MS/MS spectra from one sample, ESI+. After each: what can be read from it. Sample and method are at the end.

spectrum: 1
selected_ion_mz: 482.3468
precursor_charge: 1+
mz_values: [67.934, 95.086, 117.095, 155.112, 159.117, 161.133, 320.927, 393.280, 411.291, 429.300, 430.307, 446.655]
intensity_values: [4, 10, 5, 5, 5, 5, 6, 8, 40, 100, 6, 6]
assignment: [null, "C7H11+", null, null, "C12H15+", "C12H17+", null, "C27H37O2+ (H11NO4 lost)", "C27H39O3+ (H9NO3 lost)", "C27H41O4+ (2 H2O + NH3 lost)", null, null]
ID: Ion C27H48NO6+, likely [M+NH4]+ of C27H44O6; structure open. Class: Steroids and steroid derivatives. RT 4.3 min.
Possible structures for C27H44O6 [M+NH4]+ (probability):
  Ecdysone, CC(C(O)CCC(C)(C)O)C1CCC2(O)C3=CC(=O)C4CC(O)C(O)CC4(C)C3CCC12C: 13%
  CC(=CCCC(C)C1CCC2C3C(O)C(O)C4CC(O)CCC4(C)C3CC(O)C12C)C(=O)O: 4%
  CC(CCCC(C)C1CCC2C3C(CCC12C)C1(C)CCC(O)(O)CC1=CC3(O)O)C(=O)O: 3%
  not listed: 80%

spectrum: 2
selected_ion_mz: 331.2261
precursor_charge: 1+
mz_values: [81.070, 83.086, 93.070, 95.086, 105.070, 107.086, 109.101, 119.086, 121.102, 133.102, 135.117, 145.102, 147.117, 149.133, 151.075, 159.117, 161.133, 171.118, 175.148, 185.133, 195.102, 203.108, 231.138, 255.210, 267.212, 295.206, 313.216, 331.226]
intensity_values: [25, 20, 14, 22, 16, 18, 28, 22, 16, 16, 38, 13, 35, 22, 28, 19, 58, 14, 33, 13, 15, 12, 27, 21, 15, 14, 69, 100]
assignment: ["C6H9+", "C6H11+", "C7H9+", "C7H11+", "C8H9+", "C8H11+", "C8H13+", "C9H11+", "C9H13+", "C10H13+", "C10H15+", "C11H13+", "C11H15+", "C11H17+", "C9H11O2+", "C12H15+", "C12H17+", null, "C13H19+", "C14H17+", "C11H15O3+", null, "C15H19O2+", "C19H27+ (C2H4O3 lost)", null, "C21H27O+ (2 H2O lost)", "C21H29O2+ (H2O lost)", "C21H31O3+ precursor"]
ID: The ion is C21H31O3+. RT 4.1 min.

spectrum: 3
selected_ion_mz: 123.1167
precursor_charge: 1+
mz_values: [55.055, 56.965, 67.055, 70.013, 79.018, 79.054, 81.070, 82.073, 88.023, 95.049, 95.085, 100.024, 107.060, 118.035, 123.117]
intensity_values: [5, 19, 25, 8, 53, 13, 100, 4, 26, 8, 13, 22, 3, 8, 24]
assignment: ["C4H7+ (C5H8 lost)", null, "C5H7+ (C4H8 lost)", null, null, "C6H7+ (C3H8 lost)", "C6H9+ (C3H6 lost)", null, null, null, "C7H11+ (C2H4 lost)", null, null, null, "C9H15+ precursor"]
ID: The ion is C9H15+. Possibly formed in the source. RT 4.1 min.

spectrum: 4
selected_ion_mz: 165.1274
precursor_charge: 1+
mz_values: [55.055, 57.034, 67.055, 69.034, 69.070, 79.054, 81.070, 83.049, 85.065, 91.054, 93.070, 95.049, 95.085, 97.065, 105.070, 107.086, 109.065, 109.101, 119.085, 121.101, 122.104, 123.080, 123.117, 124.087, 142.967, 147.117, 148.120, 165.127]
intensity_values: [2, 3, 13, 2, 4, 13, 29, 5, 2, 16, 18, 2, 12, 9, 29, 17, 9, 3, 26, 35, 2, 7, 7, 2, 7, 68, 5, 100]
assignment: [null, "C3H5O+", "C5H7+ (C6H10O lost)", null, "C5H9+ (C6H8O lost)", "C6H7+ (C5H10O lost)", "C6H9+ (C5H8O lost)", "C5H7O+ (C6H10 lost)", null, "C7H7+ (C4H10O lost)", "C7H9+ (C4H8O lost)", null, "C7H11+ (C4H6O lost)", "C6H9O+ (C5H8 lost)", "C8H9+ (C3H8O lost)", "C8H11+ (C3H6O lost)", "C7H9O+ (C4H8 lost)", "C8H13+ (C3H4O lost)", "C9H11+ (C2H6O lost)", "C9H13+ (C2H4O lost)", null, "C8H11O+ (C3H6 lost)", "C9H15+ (C2H2O lost)", null, null, "C11H15+ (H2O lost)", null, "C11H17O+ precursor"]
ID: The ion is C11H17O+. Class: Organooxygen compounds. Possibly formed in the source. RT 4.0 min.

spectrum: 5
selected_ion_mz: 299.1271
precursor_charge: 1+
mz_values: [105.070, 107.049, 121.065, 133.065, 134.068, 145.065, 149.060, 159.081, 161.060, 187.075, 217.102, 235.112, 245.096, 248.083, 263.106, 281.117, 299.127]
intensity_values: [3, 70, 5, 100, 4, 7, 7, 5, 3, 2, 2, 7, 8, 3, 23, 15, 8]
assignment: ["C8H9+", "C7H7O+", "C8H9O+", "C9H9O+", null, "C10H9O+", "C9H9O2+", "C11H11O+", "C10H9O2+", "C12H11O2+", "C17H13+ (CH6O4 lost)", "C17H15O+ (CH2O2 + H2O lost)", "C18H13O+ (3 H2O lost)", null, "C18H15O2+ (2 H2O lost)", "C18H17O3+ (H2O lost)", "C18H19O4+ precursor"]
ID: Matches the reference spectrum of Enterolactone. Formula C18H18O4, ion [M+H]+, structure O=C1OCC(Cc2cccc(O)c2)C1Cc1cccc(O)c1. RT 4.3 min.

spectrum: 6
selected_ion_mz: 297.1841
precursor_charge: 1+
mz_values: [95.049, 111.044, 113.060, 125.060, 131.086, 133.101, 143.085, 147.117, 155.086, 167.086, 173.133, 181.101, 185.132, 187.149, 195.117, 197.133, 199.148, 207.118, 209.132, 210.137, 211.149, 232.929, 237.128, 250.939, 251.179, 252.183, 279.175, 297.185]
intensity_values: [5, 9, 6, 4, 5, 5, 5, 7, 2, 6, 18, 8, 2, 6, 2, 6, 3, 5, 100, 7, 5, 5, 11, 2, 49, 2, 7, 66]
assignment: ["C6H7O+", "C6H7O2+", "C6H9O2+", "C7H9O2+", "C10H11+", "C10H13+", "C11H11+", "C11H15+", null, "C13H11+", "C13H17+", "C14H13+", null, "C14H19+", null, "C15H17+", null, null, "C16H17+ (C4H8O2 lost)", null, null, null, "C17H17O+ (C3H8O lost)", null, "C19H23+ (CH2O2 lost)", null, "C20H23O+ (H2O lost)", "C20H25O2+ precursor"]
ID: Ion C20H25O2+, likely [M+H]+ of C20H24O2; structure open. RT 4.1 min.
Possible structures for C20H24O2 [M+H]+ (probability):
  CC(C)c1ccc2c(c1)CCC1C3=C(CCC21C)C(=O)OC3: 44%
  not listed: 56%

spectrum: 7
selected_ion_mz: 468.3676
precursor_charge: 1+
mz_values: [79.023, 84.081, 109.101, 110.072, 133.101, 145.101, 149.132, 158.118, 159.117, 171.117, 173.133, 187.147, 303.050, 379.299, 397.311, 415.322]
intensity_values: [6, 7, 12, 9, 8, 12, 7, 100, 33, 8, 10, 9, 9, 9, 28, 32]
assignment: [null, null, "C8H13+", null, "C10H13+", "C11H13+", "C11H17+", "C8H16NO2+", "C12H15+", "C13H15+", "C13H17+", "C14H19+", null, "C27H39O+ (H11NO4 lost)", "C27H41O2+ (H9NO3 lost)", "C27H43O3+ (2 H2O + NH3 lost)"]
ID: Tentative composition C27H50NO5+. RT 4.4 min.

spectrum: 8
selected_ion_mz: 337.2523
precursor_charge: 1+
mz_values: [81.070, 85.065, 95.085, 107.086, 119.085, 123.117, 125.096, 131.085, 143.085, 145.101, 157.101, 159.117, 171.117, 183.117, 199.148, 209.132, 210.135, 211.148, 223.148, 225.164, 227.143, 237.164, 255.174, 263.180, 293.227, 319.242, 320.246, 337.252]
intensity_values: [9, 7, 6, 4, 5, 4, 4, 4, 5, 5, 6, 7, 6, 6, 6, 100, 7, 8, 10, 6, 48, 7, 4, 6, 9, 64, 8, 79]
assignment: ["C6H9+", "C5H9O+", "C7H11+", "C8H11+", "C9H11+", "C9H15+", "C8H13O+", "C10H11+", "C11H11+", "C11H13+", "C12H13+", "C12H15+", "C13H15+", "C14H15+", "C15H19+", "C16H17+", null, "C16H19+", "C17H19+", "C17H21+", "C16H19O+", "C18H21+", "C18H23O+ (C6H10 lost)", "C20H23+ (C4H10O lost)", "C22H29+ (C2H4O lost)", "C24H31+ (H2O lost)", null, "C24H33O+ precursor"]
ID: Tentative composition C24H33O+. Possibly formed in the source. RT 4.3 min.

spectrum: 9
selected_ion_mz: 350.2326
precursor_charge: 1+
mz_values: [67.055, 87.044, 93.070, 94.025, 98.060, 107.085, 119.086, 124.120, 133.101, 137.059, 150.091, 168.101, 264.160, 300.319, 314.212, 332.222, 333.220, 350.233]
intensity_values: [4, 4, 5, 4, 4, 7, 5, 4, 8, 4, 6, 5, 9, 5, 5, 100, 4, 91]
assignment: ["C5H7+", "C4H7O2+", "C7H9+", null, null, "C8H11+", "C9H11+", null, "C10H13+", "C8H9O2+", "C9H12NO+", "C9H14NO2+", "C15H22NO3+ (C5H10O lost)", null, "C20H28NO2+ (2 H2O lost)", "C20H30NO3+ (H2O lost)", null, "C20H32NO4+ precursor"]
ID: The ion is C20H32NO4+. RT 4.2 min.

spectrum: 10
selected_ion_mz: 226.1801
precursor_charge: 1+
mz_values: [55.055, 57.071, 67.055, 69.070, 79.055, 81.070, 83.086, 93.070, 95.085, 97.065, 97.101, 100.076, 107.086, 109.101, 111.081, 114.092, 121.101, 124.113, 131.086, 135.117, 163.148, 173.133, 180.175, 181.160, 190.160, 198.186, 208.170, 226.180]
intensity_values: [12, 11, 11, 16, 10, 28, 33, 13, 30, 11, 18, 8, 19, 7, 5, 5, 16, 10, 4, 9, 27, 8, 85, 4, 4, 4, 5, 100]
assignment: ["C4H7+", "C4H9+", "C5H7+", "C5H9+", "C6H7+", "C6H9+", "C6H11+", "C7H9+", "C7H11+", "C6H9O+", "C7H13+", "C5H10NO+", "C8H11+", "C8H13+", "C7H11O+", "C6H12NO+", "C9H13+", "C8H14N+", null, "C10H15+ (C3H9NO2 lost)", "C12H19+ (CH5NO2 lost)", null, "C12H22N+ (CH2O2 lost)", "C12H21O+ (CH3NO lost)", null, null, null, "C13H24NO2+ precursor"]
ID: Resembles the [M+H-H2O]+ spectrum of FA 13:1;O2 (m/z 227.1642); the precursor differs by +HN -O. That gives C13H24NO2+. Probably O replaced by NH (such as acid to amide); the site is not known. The scaffold is a hypothesis. RT 4.3 min.

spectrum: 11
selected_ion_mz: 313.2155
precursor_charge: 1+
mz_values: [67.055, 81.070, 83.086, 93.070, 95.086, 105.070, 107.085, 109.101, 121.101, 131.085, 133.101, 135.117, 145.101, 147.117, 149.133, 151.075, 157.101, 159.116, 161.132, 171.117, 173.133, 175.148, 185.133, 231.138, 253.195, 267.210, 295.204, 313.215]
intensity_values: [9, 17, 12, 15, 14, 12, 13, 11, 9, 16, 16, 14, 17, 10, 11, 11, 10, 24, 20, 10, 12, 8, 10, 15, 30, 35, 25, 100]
assignment: ["C5H7+", "C6H9+", "C6H11+", "C7H9+", "C7H11+", "C8H9+", "C8H11+", "C8H13+", "C9H13+", "C10H11+", "C10H13+", "C10H15+", "C11H13+", "C11H15+", "C11H17+", "C9H11O2+", "C12H13+", "C12H15+", "C12H17+", "C13H15+", "C13H17+", "C13H19+", "C14H17+", "C15H19O2+ (C6H10 lost)", "C19H25+ (C2H4O2 lost)", "C20H27+ (CH2O2 lost)", null, "C21H29O2+ precursor"]
ID: The ion is C21H29O2+. RT 4.2 min.

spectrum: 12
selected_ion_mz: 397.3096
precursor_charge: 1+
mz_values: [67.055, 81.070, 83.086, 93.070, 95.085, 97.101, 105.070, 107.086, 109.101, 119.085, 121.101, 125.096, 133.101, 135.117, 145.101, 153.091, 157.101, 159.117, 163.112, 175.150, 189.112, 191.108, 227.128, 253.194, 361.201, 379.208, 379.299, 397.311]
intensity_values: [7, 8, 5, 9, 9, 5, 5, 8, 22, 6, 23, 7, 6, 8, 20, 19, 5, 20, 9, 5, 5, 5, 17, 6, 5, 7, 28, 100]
assignment: ["C5H7+", "C6H9+", "C6H11+", "C7H9+", "C7H11+", "C7H13+", "C8H9+", "C8H11+", "C8H13+", "C9H11+", "C9H13+", "C8H13O+", "C10H13+", "C10H15+", "C11H13+", "C9H13O2+", "C12H13+", "C12H15+", "C11H15O+", null, null, null, null, null, null, null, "C27H39O+ (H2O lost)", "C27H41O2+ precursor"]
ID: The ion is C27H41O2+. RT 4.3 min.

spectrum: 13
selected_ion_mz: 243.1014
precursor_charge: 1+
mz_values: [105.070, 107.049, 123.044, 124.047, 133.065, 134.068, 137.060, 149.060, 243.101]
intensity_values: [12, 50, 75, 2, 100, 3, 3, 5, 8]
assignment: ["C8H9+", "C7H7O+ hydroxybenzyl", "C7H7O2+", null, "C9H9O+", null, "C8H9O2+", "C9H9O2+ (C6H6O lost)", "C15H15O3+ precursor"]
ID: [M+H]+ of Equol (C15H14O3); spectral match. Oc1ccc(C2COc3cc(O)ccc3C2)cc1. RT 4.2 min.

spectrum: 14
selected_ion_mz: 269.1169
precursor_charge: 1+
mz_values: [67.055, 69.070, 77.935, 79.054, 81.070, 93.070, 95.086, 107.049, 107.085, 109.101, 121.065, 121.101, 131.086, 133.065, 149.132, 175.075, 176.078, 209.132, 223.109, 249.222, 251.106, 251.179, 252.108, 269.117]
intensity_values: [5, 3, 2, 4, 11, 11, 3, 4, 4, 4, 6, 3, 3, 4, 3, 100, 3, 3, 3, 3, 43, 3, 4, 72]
assignment: ["C5H7+", null, null, "C6H7+", "C6H9+", "C7H9+", null, "C7H7O+", null, null, "C8H9O+", null, null, null, null, "C11H11O2+ (C6H6O lost)", null, null, null, null, "C17H15O2+ (H2O lost)", null, null, "C17H17O3+ precursor"]
ID: The ion is C17H17O3+. RT 4.1 min.

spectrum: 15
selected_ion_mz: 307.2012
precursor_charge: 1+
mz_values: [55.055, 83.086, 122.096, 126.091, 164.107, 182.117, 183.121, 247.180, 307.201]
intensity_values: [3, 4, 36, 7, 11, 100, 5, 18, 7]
assignment: [null, "C6H11+", "C8H12N+", "C7H12NO+", "C10H14NO+", "C10H16NO2+", null, "C15H23N2O+ (C2H4O2 lost)", "C17H27N2O3+ precursor"]
ID: Tentative composition C17H27N2O3+. RT 4.1 min.

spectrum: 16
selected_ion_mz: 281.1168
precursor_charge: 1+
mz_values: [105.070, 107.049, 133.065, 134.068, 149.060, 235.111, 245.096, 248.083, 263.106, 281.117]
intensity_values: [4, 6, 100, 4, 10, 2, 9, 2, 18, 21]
assignment: [null, "C7H7O+", "C9H9O+", null, "C9H9O2+", null, "C18H13O+ (2 H2O lost)", null, "C18H15O2+ (H2O lost)", "C18H17O3+ precursor"]
ID: The ion is C18H17O3+. RT 4.3 min.
Possible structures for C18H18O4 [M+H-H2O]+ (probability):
  Enterolactone, O=C1OCC(Cc2cccc(O)c2)C1Cc1cccc(O)c1: 30%
  not listed: 70%

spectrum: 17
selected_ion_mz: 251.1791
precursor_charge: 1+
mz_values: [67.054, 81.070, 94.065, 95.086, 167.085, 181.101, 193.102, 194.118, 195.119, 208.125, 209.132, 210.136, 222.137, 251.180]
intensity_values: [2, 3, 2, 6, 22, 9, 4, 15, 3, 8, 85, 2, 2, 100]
assignment: [null, null, null, "C7H11+", "C13H11+ (C6H12 lost)", "C14H13+ (C5H10 lost)", "C15H13+ (C4H10 lost)", null, null, null, "C16H17+ (C3H6 lost)", null, null, "C19H23+ precursor"]
ID: The ion is C19H23+. RT 4.1 min.

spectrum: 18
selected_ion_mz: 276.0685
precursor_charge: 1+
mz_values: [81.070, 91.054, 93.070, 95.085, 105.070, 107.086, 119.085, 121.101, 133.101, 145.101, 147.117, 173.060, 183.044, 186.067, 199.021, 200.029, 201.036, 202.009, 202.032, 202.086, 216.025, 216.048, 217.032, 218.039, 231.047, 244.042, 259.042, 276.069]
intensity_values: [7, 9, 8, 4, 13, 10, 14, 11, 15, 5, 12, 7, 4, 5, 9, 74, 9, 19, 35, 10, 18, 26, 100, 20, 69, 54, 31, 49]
assignment: ["C6H9+", "C7H7+", "C7H9+", null, "C8H9+", "C8H11+", "C9H11+", null, null, "C11H13+", null, "C11H9O2+", "C12H7O2+ (C2H7NOS lost)", null, "C12H7OS+ (C2H7NO2 lost)", "C12H8OS+•", null, "C11H6O2S+•", "C11H8NOS+ (C3H6O2 lost)", "C12H12NO2+ (C2H2OS lost)", "C12H8O2S+•", "C12H10NOS+ (C2H4O2 lost)", "C12H9O2S+ (C2H5NO lost)", "C12H10O2S+•", "C13H11O2S+ (CH3NO lost)", "C13H10NO2S+ (CH4O lost)", "C14H11O3S+ (NH3 lost)", "C14H14NO3S+ precursor"]
ID: The ion is C14H14NO3S+. RT 4.2 min.

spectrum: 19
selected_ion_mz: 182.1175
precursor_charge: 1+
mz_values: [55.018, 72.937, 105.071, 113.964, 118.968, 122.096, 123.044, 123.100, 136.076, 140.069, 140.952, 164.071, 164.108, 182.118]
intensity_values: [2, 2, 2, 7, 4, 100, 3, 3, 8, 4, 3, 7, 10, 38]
assignment: [null, null, null, null, null, "C8H12N+ (C2H4O2 lost)", null, null, "C8H10NO+ (C2H6O lost)", null, null, null, "C10H14NO+ (H2O lost)", "C10H16NO2+ precursor"]
ID: Ion C10H16NO2+, likely [M+H]+ of C10H15NO2; structure open. RT 4.1 min.

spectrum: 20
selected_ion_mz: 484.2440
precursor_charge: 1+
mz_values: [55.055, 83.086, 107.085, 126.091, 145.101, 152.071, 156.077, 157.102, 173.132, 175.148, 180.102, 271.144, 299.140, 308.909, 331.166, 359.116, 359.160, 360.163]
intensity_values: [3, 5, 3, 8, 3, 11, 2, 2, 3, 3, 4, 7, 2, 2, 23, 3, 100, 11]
assignment: [null, "C6H11+", null, "C7H12NO+", null, "C8H10NO2+", null, null, null, null, null, "C16H19N2O2+", null, null, "C18H23N2O4+", null, "C19H23N2O5+", null]
ID: The ion is C26H34N3O6+. RT 4.1 min.

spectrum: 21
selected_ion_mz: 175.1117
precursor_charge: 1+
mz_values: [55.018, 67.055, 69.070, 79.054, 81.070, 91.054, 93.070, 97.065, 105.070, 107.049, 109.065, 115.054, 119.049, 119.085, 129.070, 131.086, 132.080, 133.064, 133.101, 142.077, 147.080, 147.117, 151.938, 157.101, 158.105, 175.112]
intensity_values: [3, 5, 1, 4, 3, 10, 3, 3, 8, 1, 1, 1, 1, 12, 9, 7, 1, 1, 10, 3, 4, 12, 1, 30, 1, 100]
assignment: ["C3H3O+", "C5H7+", "C5H9+", "C6H7+ (C6H8O lost)", "C6H9+ (C6H6O lost)", "C7H7+ (C5H8O lost)", "C7H9+ (C5H6O lost)", "C6H9O+ (C6H6 lost)", "C8H9+ (C4H6O lost)", "C7H7O+ (C5H8 lost)", null, null, null, "C9H11+ (C3H4O lost)", "C10H9+ (C2H6O lost)", "C10H11+ (C2H4O lost)", null, null, "C10H13+ (C2H2O lost)", null, "C10H11O+ (C2H4 lost)", "C11H15+ (CO lost)", null, "C12H13+ (H2O lost)", null, "C12H15O+ precursor"]
ID: The ion is C12H15O+. Possibly formed in the source. RT 4.1 min.

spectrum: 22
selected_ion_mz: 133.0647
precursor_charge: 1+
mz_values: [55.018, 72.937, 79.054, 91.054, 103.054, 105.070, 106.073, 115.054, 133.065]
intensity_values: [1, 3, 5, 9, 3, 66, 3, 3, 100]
assignment: [null, null, "C6H7+ (C3H2O lost)", "C7H7+ (C2H2O lost)", "C8H7+ (CH2O lost)", "C8H9+ (CO lost)", null, "C9H7+ (H2O lost)", "C9H9O+ precursor"]
ID: The ion is C9H9O+. RT 4.2 min.

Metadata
Organism: Mus musculus
Acquired on: Q Exactive
Time: surgery
Sleep: sleep deprivation
Material: stool
Strain: C57BL/6N
Latitude and longitude as deposited: 42.06 N, 87.67 W
Method: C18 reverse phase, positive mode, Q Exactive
Treatment: MV
Extract: methanol-water (1:1)
Project: ONR Primary - Stool
Accession: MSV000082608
